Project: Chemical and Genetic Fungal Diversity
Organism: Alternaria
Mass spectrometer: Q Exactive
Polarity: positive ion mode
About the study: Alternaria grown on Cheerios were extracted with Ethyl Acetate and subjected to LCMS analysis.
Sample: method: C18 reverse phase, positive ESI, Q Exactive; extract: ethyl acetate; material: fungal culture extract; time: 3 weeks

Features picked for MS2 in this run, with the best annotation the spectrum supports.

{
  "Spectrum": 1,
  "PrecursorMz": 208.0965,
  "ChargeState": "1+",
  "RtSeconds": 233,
  "peak_list": {"55.054": [279, "C4H7+"], "59.049": [51, "C3H7O+"], "80.049": [171, "C5H6N+"], "83.049": [162, "C5H7O+"], "94.065": [50, "C6H8N+"], "101.060": [644, "C5H9O2+"], "108.044": [1000, "C6H6NO+"], "120.081": [366, "C8H10N+ (loss of C3H4O3)"], "122.060": [334, "C7H8NO+ (loss of C4H6O2)"], "134.096": [57, "C9H12N+ (loss of C2H2O3)"], "148.075": [165, "C9H10NO+ (loss of C2H4O2)"], "150.091": [217, "C9H12NO+ (loss of C2H2O2)"], "162.091": [227, "C10H12NO+ (loss of CH2O2)"], "180.101": [657, "C10H14NO2+ (loss of CO)"], "181.105": 40, "208.096": [479, "precursor"]}
}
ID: Composition C11H14NO3+; not identified further. (p = 0.99).
Chance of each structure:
5-[2-formyl-5-(hydroxymethyl)pyrrol-1-yl]pentanoic acid, O=Cc1ccc(CO)n1CCCCC(=O)O as [M+H-H2O]+ (in silico) 0.06
CC(C)C1C(=O)OCc2ccc(C=O)n21 as [M+H]+ 0.06
CC(CC(=O)O)Cn1c(C=O)ccc1CO as [M+H-H2O]+ (in silico) 0.03
other 0.85

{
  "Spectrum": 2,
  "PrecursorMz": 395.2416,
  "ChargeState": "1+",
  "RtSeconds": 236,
  "peak_list": {"71.049": [239, "C4H7O+"], "95.049": [446, "C6H7O+"], "107.085": [196, "C8H11+"], "109.101": [250, "C8H13+"], "119.085": [187, "C9H11+"], "123.044": [1000, "C7H7O2+"], "125.096": [303, "C8H13O+"], "133.101": [193, "C10H13+"], "145.101": [574, "C11H13+"], "155.070": [366, "C8H11O3+"], "175.111": [260, "C12H15O+"], "187.148": [494, "C14H19+"], "201.090": [190, "C13H13O2+"], "203.106": [270, "C13H15O2+"], "205.158": [465, "C14H21O+"], "213.127": [251, "C15H17O+"], "235.132": [586, "C14H19O3+"], "241.122": 235, "257.153": 240, "273.148": 519, "281.189": [231, "C20H25O+"], "299.200": [219, "C20H27O2+ (loss of C2H8O4)"], "309.184": [454, "C21H25O2+ (loss of CH10O4)"], "327.194": [681, "C21H27O3+ (loss of CH8O3)"], "341.210": [776, "C22H29O3+ (loss of 3 H2O)"], "359.221": [948, "C22H31O4+ (loss of 2 H2O)"], "377.231": [625, "C22H33O5+ (loss of H2O)"], "395.240": [759, "precursor"]}
}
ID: Composition C22H35O6+; not identified further. (p = 0.99)

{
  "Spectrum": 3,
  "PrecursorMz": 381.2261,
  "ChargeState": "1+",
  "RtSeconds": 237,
  "peak_list": {"71.049": [339, "C4H7O+"], "81.070": [192, "C6H9+"], "87.044": [364, "C4H7O2+"], "95.085": [218, "C7H11+"], "107.085": [273, "C8H11+"], "109.101": [292, "C8H13+"], "115.039": [242, "C5H7O3+"], "119.085": [348, "C9H11+"], "121.101": 452, "133.101": [307, "C10H13+"], "145.101": [832, "C11H13+"], "147.117": [263, "C11H15+"], "159.116": [422, "C12H15+"], "187.148": [1000, "C14H19+"], "201.089": 222, "201.163": [212, "C15H21+"], "205.158": [546, "C14H21O+"], "231.174": [285, "C16H23O+"], "241.123": 191, "259.132": 214, "270.097": 257, "272.067": 552, "299.199": [201, "C20H27O2+ (loss of CH6O4)"], "309.184": [234, "C21H25O2+ (loss of H8O4)"], "327.194": [516, "C21H27O3+ (loss of 3 H2O)"], "341.135": 546, "345.205": [725, "C21H29O4+ (loss of 2 H2O)"], "363.216": [334, "C21H31O5+ (loss of H2O)"]}
}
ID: Composition C21H33O6+; not identified further. (p = 1.00)

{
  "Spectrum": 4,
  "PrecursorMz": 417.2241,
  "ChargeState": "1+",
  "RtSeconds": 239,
  "peak_list": {"177.052": [18, "C8H10NaO3+"], "245.151": [21, "C14H22NaO2+"], "247.166": [18, "C14H24NaO2+"], "263.161": [357, "C14H24NaO3+"], "264.165": 38, "399.220": 17, "417.225": [1000, "precursor"]}
}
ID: Ion C22H34NaO6+, likely [M+Na]+ of C22H34O6; structure open. (p = 0.97).
Chance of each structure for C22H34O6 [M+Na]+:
Guignardone W, COC1CC(O)C2=C(CC3C(C(C)=CCC(O)C(C)(C)O)CCC3(C)O2)C1=O 0.15
other 0.85

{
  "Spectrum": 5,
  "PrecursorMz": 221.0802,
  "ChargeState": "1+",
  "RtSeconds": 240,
  "peak_list": {"69.033": [1000, "C4H5O+"], "111.044": [67, "C6H7O2+"], "175.111": 43, "197.044": 110, "221.080": [223, "precursor"]}
}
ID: Composition C12H13O4+; not identified further. (p = 0.99)

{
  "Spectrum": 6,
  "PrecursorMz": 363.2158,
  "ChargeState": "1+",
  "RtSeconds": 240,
  "peak_list": {"81.070": [250, "C6H9+"], "95.049": [407, "C6H7O+"], "95.085": [206, "C7H11+"], "105.070": [225, "C8H9+"], "107.085": [318, "C8H11+"], "109.101": [362, "C8H13+"], "119.085": [260, "C9H11+"], "121.101": 320, "123.044": [1000, "C7H7O2+"], "133.101": [203, "C10H13+"], "141.054": [520, "C7H9O3+"], "145.101": [783, "C11H13+"], "147.116": [675, "C11H15+"], "157.101": [186, "C12H13+"], "159.116": [476, "C12H15+"], "187.148": [607, "C14H19+"], "197.080": [223, "C10H13O4+"], "201.091": [186, "C13H13O2+"], "201.163": [290, "C15H21+"], "203.143": [188, "C14H19O+"], "205.158": [272, "C14H21O+"], "221.115": 197, "231.137": [196, "C15H19O2+"], "287.164": [365, "C18H23O3+ (loss of C3H8O2)"], "309.184": [382, "C21H25O2+ (loss of 3 H2O)"], "327.194": [734, "C21H27O3+ (loss of 2 H2O)"], "345.205": [688, "C21H29O4+ (loss of H2O)"], "363.216": [322, "precursor"]}
}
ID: Composition C21H31O5+; not identified further. (p = 1.00)

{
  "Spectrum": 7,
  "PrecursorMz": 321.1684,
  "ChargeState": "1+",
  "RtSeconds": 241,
  "peak_list": {"86.096": 82, "95.049": [182, "C6H7O+"], "119.085": [99, "C9H11+"], "120.081": 145, "121.101": 268, "123.044": [397, "C7H7O2+"], "141.054": [223, "C7H9O3+"], "145.101": [232, "C11H13+"], "161.096": [255, "C11H13O+"], "162.089": 84, "163.111": [703, "C11H15O+"], "166.049": 129, "175.111": [140, "C12H15O+"], "179.106": [134, "C11H15O2+"], "181.122": [398, "C11H17O2+"], "190.049": 85, "225.127": [161, "C16H17O+ (loss of C2H8O4)"], "231.065": 400, "239.142": [208, "C17H19O+ (loss of CH6O4)"], "243.138": [159, "C16H19O2+ (loss of C2H6O3)"], "249.127": [123, "C18H17O+ (loss of H8O4)"], "257.153": [252, "C17H21O2+ (loss of CH2O2 + H2O)"], "267.137": [469, "C18H19O2+ (loss of 3 H2O)"], "277.070": 151, "285.148": [595, "C18H21O3+ (loss of 2 H2O)"], "303.049": 144, "303.158": [718, "C18H23O4+ (loss of H2O)"], "321.168": [1000, "precursor"]}
}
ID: Best formula C18H24O5 as [M+H]+; not identified further.

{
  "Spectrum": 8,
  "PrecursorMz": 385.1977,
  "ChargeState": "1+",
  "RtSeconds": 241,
  "peak_list": {"163.036": [113, "C7H8NaO3+"], "227.140": [98, "C14H20NaO+"], "245.151": [194, "C14H22NaO2+"], "343.150": [23, "C18H24NaO5+ (loss of C3H6)"], "367.187": [414, "C21H28NaO4+ (loss of H2O)"], "368.191": 75, "385.198": [1000, "precursor"]}
}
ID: Ion C21H30NaO5+, likely [M+Na]+ of C21H30O5; structure open. (p = 0.94).
Chance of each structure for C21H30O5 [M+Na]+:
CC1CC(=O)C2=C(O1)OC1(C)CCC3(O)C(C)(C)CCC(=O)C3(C)C1C2 0.05
CC(C=O)=CCCC(C)C1=CCC(C)(O)C1CC1=C(O)CCC(O)C1=O 0.04
Talarolutin A, CC1CC(=O)C2=C(O1)OC1(C)CCC3C(C)(C)C(O)CC(=O)C3(C)C1C2 0.04
other 0.87

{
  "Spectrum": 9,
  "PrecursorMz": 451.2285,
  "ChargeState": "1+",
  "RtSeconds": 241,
  "peak_list": {"401.192": 151, "433.219": [827, "C22H34NaO7+ (loss of H2O)"], "434.222": 123, "451.229": [1000, "precursor"]}
}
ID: Ion C22H36NaO8+, likely [M+Na]+ of C22H36O8; structure open. (p = 0.98)

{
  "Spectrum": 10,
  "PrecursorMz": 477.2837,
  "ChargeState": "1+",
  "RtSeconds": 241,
  "peak_list": {"85.063": 264, "85.068": 89, "95.047": 73, "109.062": 131, "113.057": 240, "123.078": 98, "161.093": 78, "187.111": [68, "C13H15O+"], "281.153": 114, "293.189": 134, "299.164": [84, "C19H23O3+"], "309.184": 100, "311.200": [291, "C21H27O2+"], "327.195": [99, "C21H27O3+"], "329.211": [132, "C21H29O3+"], "335.200": 108, "387.231": [106, "C27H31O2+ (loss of H10O5)"], "393.242": [85, "C26H33O3+ (loss of CH8O4)"], "401.231": [101, "C24H33O5+ (loss of C3H8O2)"], "405.241": [367, "C27H33O3+ (loss of H8O4)"], "406.244": 65, "423.252": [641, "C27H35O4+ (loss of 3 H2O)"], "424.255": 112, "441.262": [1000, "C27H37O5+ (loss of 2 H2O)"], "442.265": 203, "459.273": [657, "C27H39O6+ (loss of H2O)"], "460.276": 127, "477.284": [986, "precursor"]}
}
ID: Composition C27H41O7+; not identified further. (p = 1.00)

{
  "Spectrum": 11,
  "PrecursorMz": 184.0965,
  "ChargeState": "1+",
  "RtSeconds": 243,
  "peak_list": {"67.054": [41, "C5H7+"], "72.081": [83, "C4H10N+"], "79.054": [25, "C6H7+"], "81.070": [132, "C6H9+"], "83.049": [27, "C5H7O+"], "93.070": [41, "C7H9+ (loss of C2H5NO3)"], "95.085": [21, "C7H11+ (loss of C2H3NO3)"], "97.065": [42, "C6H9O+ (loss of C3H5NO2)"], "100.075": [56, "C5H10NO+ (loss of C4H4O2)"], "111.080": [23, "C7H11O+ (loss of C2H3NO2)"], "121.065": [32, "C8H9O+ (loss of CH5NO2)"], "121.101": 152, "123.117": 52, "124.075": [22, "C7H10NO+ (loss of C2H4O2)"], "125.059": [276, "C7H9O2+ (loss of C2H5NO)"], "139.075": [352, "C8H11O2+ (loss of CH3NO)"], "139.111": 18, "140.079": 18, "141.054": [30, "C7H9O3+ (loss of C2H5N)"], "142.049": [49, "C6H8NO3+ (loss of C3H6)"], "142.086": [34, "C7H12NO2+ (loss of C2H2O)"], "149.096": 38, "157.086": [52, "C8H13O3+ (loss of HCN)"], "165.091": 23, "166.086": [95, "C9H12NO2+ (loss of H2O)"], "167.070": [214, "C9H11O3+ (loss of NH3)"], "167.106": 98, "184.096": [1000, "precursor"]}
}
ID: Ion C9H14NO3+, likely [M+H]+ of C9H13NO3; structure open. (p = 0.92).
Chance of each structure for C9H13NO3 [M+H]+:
3-Aipta, CC(=O)C1=C(O)C(C(C)C)NC1=O 0.20
other 0.80

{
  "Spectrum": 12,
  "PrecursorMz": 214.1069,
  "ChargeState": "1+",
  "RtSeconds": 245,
  "peak_list": {"57.070": [107, "C4H9+"], "85.065": [63, "C5H9O+"], "86.096": [49, "C5H12N+"], "172.096": [1000, "C8H14NO3+ (loss of C2H2O)"], "173.099": 46, "196.096": [57, "C10H14NO3+ (loss of H2O)"], "214.107": [315, "precursor"]}
}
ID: Composition C10H16NO4+; not identified further. (p = 1.00)

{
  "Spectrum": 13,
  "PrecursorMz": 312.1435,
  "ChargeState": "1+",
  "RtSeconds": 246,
  "peak_list": {"69.033": [58, "C4H5O+"], "153.054": [56, "C8H9O3+"], "154.086": [83, "C8H12NO2+"], "180.065": [86, "C9H10NO3+"], "196.096": [228, "C10H14NO3+"], "198.076": [189, "C9H12NO4+"], "200.091": [455, "C9H14NO4+"], "224.091": [70, "C11H14NO4+ (loss of C4H8O2)"], "242.102": [1000, "C11H16NO5+ (loss of C4H6O)"], "243.105": 69, "244.081": [725, "C10H14NO6+ (loss of C5H8)"], "245.084": 45, "312.143": [465, "precursor"]}
}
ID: Composition C15H22NO6+; not identified further. (p = 0.98)

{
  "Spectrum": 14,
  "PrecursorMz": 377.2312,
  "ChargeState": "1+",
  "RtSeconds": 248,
  "peak_list": {"81.070": [305, "C6H9+"], "95.049": [315, "C6H7O+"], "95.085": [508, "C7H11+"], "99.044": [328, "C5H7O2+"], "101.060": [352, "C5H9O2+"], "107.085": [469, "C8H11+"], "109.101": [522, "C8H13+"], "119.085": [468, "C9H11+"], "121.101": 346, "123.044": [382, "C7H7O2+"], "133.101": [454, "C10H13+"], "145.101": [986, "C11H13+"], "157.101": [300, "C12H13+"], "159.116": [768, "C12H15+"], "161.096": [309, "C11H13O+"], "173.096": [389, "C12H13O+"], "177.089": 398, "187.148": [1000, "C14H19+"], "201.163": [678, "C15H21+"], "213.127": [330, "C15H17O+"], "229.158": [451, "C16H21O+"], "247.169": [492, "C16H23O2+"], "309.184": [323, "C21H25O2+ (loss of CH8O3)"], "327.194": [399, "C21H27O3+ (loss of CH6O2)"], "341.174": 419, "359.145": 569, "359.221": [542, "C22H31O4+ (loss of H2O)"], "377.232": [509, "precursor"]}
}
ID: Composition C22H33O5+; not identified further. (p = 0.99)

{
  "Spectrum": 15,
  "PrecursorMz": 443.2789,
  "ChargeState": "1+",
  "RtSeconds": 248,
  "peak_list": {"85.065": [79, "C5H9O+"], "95.049": [53, "C6H7O+"], "95.085": [50, "C7H11+"], "109.065": [63, "C7H9O+"], "113.059": [54, "C6H9O2+"], "121.065": [105, "C8H9O+"], "123.080": [105, "C8H11O+"], "137.096": [87, "C9H13O+"], "161.096": [54, "C11H13O+"], "165.091": [79, "C10H13O2+"], "179.106": [83, "C11H15O2+"], "227.143": [98, "C16H19O+"], "265.158": [79, "C19H21O+"], "283.169": [71, "C19H23O2+"], "293.189": [53, "C21H25O+"], "301.179": [56, "C19H25O3+"], "311.200": [165, "C21H27O2+"], "329.211": [118, "C21H29O3+"], "333.057": 63, "357.205": [70, "C22H29O4+ (loss of C5H10O)"], "359.036": 100, "377.046": 65, "389.246": [97, "C27H33O2+ (loss of 3 H2O)"], "407.257": [303, "C27H35O3+ (loss of 2 H2O)"], "408.260": 62, "425.268": [1000, "C27H37O4+ (loss of H2O)"], "426.271": 195, "443.278": [562, "precursor"]}
}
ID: Composition C27H39O5+; not identified further. (p = 1.00)

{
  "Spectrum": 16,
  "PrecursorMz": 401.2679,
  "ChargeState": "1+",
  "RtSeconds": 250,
  "peak_list": {"67.054": 235, "81.070": [721, "C6H9+"], "93.070": [668, "C7H9+"], "95.085": [1000, "C7H11+"], "105.070": [445, "C8H9+"], "107.085": [679, "C8H11+"], "109.101": [635, "C8H13+"], "119.085": [550, "C9H11+"], "121.101": 577, "123.080": [390, "C8H11O+"], "133.101": [709, "C10H13+"], "135.117": [388, "C10H15+"], "145.101": [423, "C11H13+"], "147.117": [426, "C11H15+"], "149.096": [242, "C10H13O+"], "151.075": [349, "C9H11O2+"], "157.101": [303, "C12H13+"], "159.117": [527, "C12H15+"], "161.132": [360, "C12H17+"], "171.116": [265, "C13H15+"], "173.132": [334, "C13H17+"], "177.091": [245, "C11H13O2+"], "199.148": [231, "C15H19+"], "213.163": 257, "217.097": 246, "365.247": [540, "C25H33O2+ (loss of 2 H2O)"], "383.257": [690, "C25H35O3+ (loss of H2O)"], "401.268": [920, "precursor"]}
}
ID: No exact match. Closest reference: terpestacin, CC1=CCC2(C)C(=O)C(=O)C(=C(C)CO)C2CCC(C)C(O)CCC(C)=CCC1 ([M+H]+ 403.2843), shifted by -2.0157 (-H2). Likely C25H36O4, observed as [M+H]+. Suggests two fewer hydrogens (one more ring or double bond). The scaffold is a hypothesis.

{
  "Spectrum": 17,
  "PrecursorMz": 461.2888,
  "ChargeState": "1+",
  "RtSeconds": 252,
  "peak_list": {"85.065": [173, "C5H9O+"], "95.049": [50, "C6H7O+"], "95.085": [53, "C7H11+"], "97.065": [55, "C6H9O+"], "109.065": [51, "C7H9O+"], "113.059": [143, "C6H9O2+"], "123.080": [93, "C8H11O+"], "173.096": [56, "C12H13O+"], "251.176": 52, "265.158": 95, "283.169": [110, "C19H23O2+"], "295.205": [117, "C21H27O+"], "301.178": [55, "C19H25O3+"], "311.200": [139, "C21H27O2+"], "313.215": [75, "C21H29O2+"], "329.210": [70, "C21H29O3+"], "337.215": 106, "349.215": [51, "C24H29O2+"], "357.205": [55, "C22H29O4+"], "385.237": [57, "C24H33O4+ (loss of C3H8O2)"], "389.247": [124, "C27H33O2+ (loss of H8O4)"], "407.257": [454, "C27H35O3+ (loss of 3 H2O)"], "408.260": 75, "425.267": [1000, "C27H37O4+ (loss of 2 H2O)"], "426.271": 164, "443.278": [449, "C27H39O5+ (loss of H2O)"], "444.282": 80, "461.288": [755, "precursor"]}
}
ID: Composition C27H41O6+; not identified further. (p = 1.00)

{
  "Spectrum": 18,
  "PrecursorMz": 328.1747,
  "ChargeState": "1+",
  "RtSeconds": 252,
  "peak_list": {"58.065": [213, "C3H8N+"], "87.044": [43, "C4H7O2+"], "198.076": [1000, "C9H12NO4+"], "199.079": 51, "214.120": 95, "238.154": 50, "258.097": [112, "C11H16NO6+ (loss of C5H10)"], "310.164": [316, "C16H24NO5+ (loss of H2O)"]}
}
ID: Ion formula probably C16H26NO6+. (p = 0.79)

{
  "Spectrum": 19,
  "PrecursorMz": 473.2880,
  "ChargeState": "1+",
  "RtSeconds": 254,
  "peak_list": {"58.065": 546, "69.070": [489, "C5H9+"], "71.049": [1000, "C4H7O+"], "81.070": [467, "C6H9+"], "83.085": [502, "C6H11+"], "85.065": [286, "C5H9O+"], "93.070": [321, "C7H9+"], "95.085": [436, "C7H11+"], "97.065": [523, "C6H9O+"], "99.080": [346, "C6H11O+"], "107.085": [464, "C8H11+"], "109.065": [395, "C7H9O+"], "109.101": [467, "C8H13+"], "111.080": [726, "C7H11O+"], "121.101": 384, "161.096": [287, "C11H13O+"], "173.096": [439, "C12H13O+"], "189.090": [410, "C12H13O2+"], "191.068": 845, "192.075": 445, "281.153": [488, "C19H21O2+"], "299.164": [474, "C19H23O3+"], "309.184": [300, "C21H25O2+"], "317.136": 378, "367.189": 281, "433.164": 347, "437.268": [411, "C28H37O4+ (loss of 2 H2O)"], "455.277": [785, "C28H39O5+ (loss of H2O)"]}
}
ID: Composition C28H41O6+; not identified further. (p = 0.98)

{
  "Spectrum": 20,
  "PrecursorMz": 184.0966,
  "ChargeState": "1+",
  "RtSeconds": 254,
  "peak_list": {"67.054": [43, "C5H7+"], "72.081": [72, "C4H10N+"], "79.054": [32, "C6H7+"], "81.070": [137, "C6H9+"], "83.049": [31, "C5H7O+"], "93.070": [45, "C7H9+ (loss of C2H5NO3)"], "95.085": [24, "C7H11+ (loss of C2H3NO3)"], "97.065": [47, "C6H9O+ (loss of C3H5NO2)"], "100.075": [51, "C5H10NO+ (loss of C4H4O2)"], "111.080": [21, "C7H11O+ (loss of C2H3NO2)"], "121.065": [33, "C8H9O+ (loss of CH5NO2)"], "121.101": 159, "123.080": [19, "C8H11O+ (loss of CH3NO2)"], "123.117": 48, "124.075": [21, "C7H10NO+ (loss of C2H4O2)"], "125.059": [277, "C7H9O2+ (loss of C2H5NO)"], "139.075": [361, "C8H11O2+ (loss of CH3NO)"], "141.054": [47, "C7H9O3+ (loss of C2H5N)"], "142.049": [44, "C6H8NO3+ (loss of C3H6)"], "142.086": [41, "C7H12NO2+ (loss of C2H2O)"], "144.138": 24, "149.096": 40, "157.086": [50, "C8H13O3+ (loss of HCN)"], "165.091": 25, "166.086": [92, "C9H12NO2+ (loss of H2O)"], "167.070": [225, "C9H11O3+ (loss of NH3)"], "167.106": 108, "184.096": [1000, "precursor"]}
}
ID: Ion C9H14NO3+, likely [M+H]+ of C9H13NO3; structure open. (p = 0.93).
Chance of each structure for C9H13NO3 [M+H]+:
3-Aipta, CC(=O)C1=C(O)C(C(C)C)NC1=O 0.20
other 0.80

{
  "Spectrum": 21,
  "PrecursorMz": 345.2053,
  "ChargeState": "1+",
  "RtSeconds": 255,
  "peak_list": {"58.065": 176, "81.070": [211, "C6H9+"], "95.049": [224, "C6H7O+"], "95.085": [220, "C7H11+"], "105.070": [135, "C8H9+"], "107.085": [231, "C8H11+"], "109.101": [260, "C8H13+"], "119.085": [201, "C9H11+"], "121.101": 145, "123.044": [253, "C7H7O2+"], "131.085": [128, "C10H11+"], "133.101": [153, "C10H13+"], "141.054": [183, "C7H9O3+"], "145.101": [500, "C11H13+"], "147.117": [218, "C11H15+"], "157.101": [150, "C12H13+"], "159.117": [350, "C12H15+"], "161.096": [141, "C11H13O+"], "163.073": 153, "177.088": 216, "185.132": [181, "C14H17+"], "187.075": [146, "C12H11O2+"], "187.148": [567, "C14H19+"], "201.163": [340, "C15H21+"], "221.115": 155, "309.184": [253, "C21H25O2+ (loss of 2 H2O)"], "327.195": [796, "C21H27O3+ (loss of H2O)"], "345.205": [1000, "precursor"]}
}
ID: Composition C21H29O4+; not identified further. (p = 1.00)

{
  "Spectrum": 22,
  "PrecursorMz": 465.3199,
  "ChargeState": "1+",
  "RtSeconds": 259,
  "peak_list": {"85.065": [62, "C5H9O+"], "95.085": [57, "C7H11+"], "107.085": [42, "C8H11+"], "109.101": [55, "C8H13+"], "113.059": [46, "C6H9O2+"], "145.101": [54, "C11H13+"], "147.117": [46, "C11H15+"], "157.101": [41, "C12H13+"], "159.116": [83, "C12H15+"], "171.116": [41, "C13H15+"], "253.195": [750, "C19H25+"], "254.198": 84, "271.205": [587, "C19H27O+"], "272.209": 62, "289.216": [1000, "C19H29O2+"], "290.219": 117, "371.257": [46, "C24H35O3+ (loss of C3H10O3)"], "393.278": [81, "C27H37O2+ (loss of H8O4)"], "411.288": [54, "C27H39O3+ (loss of 3 H2O)"], "424.203": 53, "428.286": 51, "429.298": [166, "C27H41O4+ (loss of 2 H2O)"], "446.297": 43, "447.309": [505, "C27H43O5+ (loss of H2O)"], "448.312": 84, "465.316": [113, "precursor"]}
}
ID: Composition C27H45O6+; not identified further. Likely class: Steroids and steroid derivatives. (p = 1.00)
